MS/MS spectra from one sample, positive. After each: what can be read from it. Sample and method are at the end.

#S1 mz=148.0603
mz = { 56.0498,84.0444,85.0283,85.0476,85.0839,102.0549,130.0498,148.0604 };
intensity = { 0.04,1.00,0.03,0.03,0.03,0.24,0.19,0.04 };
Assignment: Neutral losses: CH2O2 (formic acid (or H2O + CO)) to 102.0549. Level 2: glutamic acid | C5H9NO4 | [M+H]+ | NC(CCC(=O)O)C(=O)O. Class: Organic acids and derivatives > Carboxylic acids and derivatives. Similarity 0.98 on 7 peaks. Retention time: 32 s.

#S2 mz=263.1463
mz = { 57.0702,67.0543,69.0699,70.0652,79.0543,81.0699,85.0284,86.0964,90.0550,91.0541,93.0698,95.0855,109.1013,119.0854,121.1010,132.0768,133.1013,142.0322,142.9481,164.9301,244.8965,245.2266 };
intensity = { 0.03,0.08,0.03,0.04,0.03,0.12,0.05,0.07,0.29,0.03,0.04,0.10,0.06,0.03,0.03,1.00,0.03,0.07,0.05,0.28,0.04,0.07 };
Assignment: Ion formula C8H19N6O4+; adduct and structure open. Class: Carboxylic acids and derivatives. Confidence 0.93. Retention time: 32 s.

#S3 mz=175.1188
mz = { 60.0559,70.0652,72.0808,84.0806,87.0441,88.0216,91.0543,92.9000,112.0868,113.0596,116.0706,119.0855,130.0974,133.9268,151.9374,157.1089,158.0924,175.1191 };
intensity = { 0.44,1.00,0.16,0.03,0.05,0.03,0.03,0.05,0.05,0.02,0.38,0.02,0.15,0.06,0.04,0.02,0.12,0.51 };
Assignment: Assigned ions: 116.0706 C5H10NO2+, 72.0808 C4H10N+, 70.0652 C4H8N+. [M+H]+ of Arginine (C6H14N4O2); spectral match. N=C(N)NCCCC(N)C(=O)O. Belongs to Organic acids and derivatives / Carboxylic acids and derivatives. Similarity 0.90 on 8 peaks. Retention time: 33 s.

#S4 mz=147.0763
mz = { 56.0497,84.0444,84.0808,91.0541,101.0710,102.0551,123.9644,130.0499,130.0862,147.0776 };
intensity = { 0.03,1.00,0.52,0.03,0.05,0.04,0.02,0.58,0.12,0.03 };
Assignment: [M+H]+ of Glutamine (C5H10N2O3); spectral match. C(CC(=N)O)C(N)C(=O)O Regioisomers cannot be ruled out by MS2. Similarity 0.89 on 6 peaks. Retention time: 34 s.

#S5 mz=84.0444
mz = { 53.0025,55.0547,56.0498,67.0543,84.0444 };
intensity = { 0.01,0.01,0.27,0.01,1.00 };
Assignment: Ion formula C4H6NO+; adduct and structure open. May be an in-source fragment. Confidence 0.99. Retention time: 34 s.

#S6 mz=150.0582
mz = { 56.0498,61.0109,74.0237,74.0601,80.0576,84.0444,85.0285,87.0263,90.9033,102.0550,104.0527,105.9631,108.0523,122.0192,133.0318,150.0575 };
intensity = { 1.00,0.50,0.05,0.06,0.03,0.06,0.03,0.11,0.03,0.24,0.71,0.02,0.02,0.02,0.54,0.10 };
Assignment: Neutral losses: H3N (ammonia) to 133.0318, CH2O2 (formic acid (or H2O + CO)) to 104.0527. C5H11NO2S, seen as [M+H]+. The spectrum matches Methionine, OC(=O)C(N)CCSC (MSI level 2). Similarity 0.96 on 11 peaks. Retention time: 34 s.

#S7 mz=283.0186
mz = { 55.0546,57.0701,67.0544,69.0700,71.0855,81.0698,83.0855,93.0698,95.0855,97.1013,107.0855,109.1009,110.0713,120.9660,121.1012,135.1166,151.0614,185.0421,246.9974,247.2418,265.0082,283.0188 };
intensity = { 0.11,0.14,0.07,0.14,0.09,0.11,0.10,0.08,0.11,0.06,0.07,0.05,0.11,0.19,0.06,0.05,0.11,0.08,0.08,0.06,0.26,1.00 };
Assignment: Likely formula C6H13O9P ([M+Na]+, ion C6H13NaO9P+). Confidence 0.96. Retention time: 36 s.

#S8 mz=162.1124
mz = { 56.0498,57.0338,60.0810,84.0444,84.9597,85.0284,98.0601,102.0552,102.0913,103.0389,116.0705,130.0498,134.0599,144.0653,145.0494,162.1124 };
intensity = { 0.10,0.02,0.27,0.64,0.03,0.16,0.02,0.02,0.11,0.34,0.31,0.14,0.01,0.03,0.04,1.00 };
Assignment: Ion formula C7H16NO3+; adduct and structure open. Class: Organonitrogen compounds. Confidence 1.00. Retention time: 36 s.

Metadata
Source: Mus musculus
Acquired on: Q Exactive
Preparation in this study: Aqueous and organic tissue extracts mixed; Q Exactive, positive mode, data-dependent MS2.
Material: oesophagus tissue
Extract: aqueous and organic extracts mixed
Method: Q Exactive, positive mode, ddMS2
Dataset: Mice GIMap Oesophagus Positive
MassIVE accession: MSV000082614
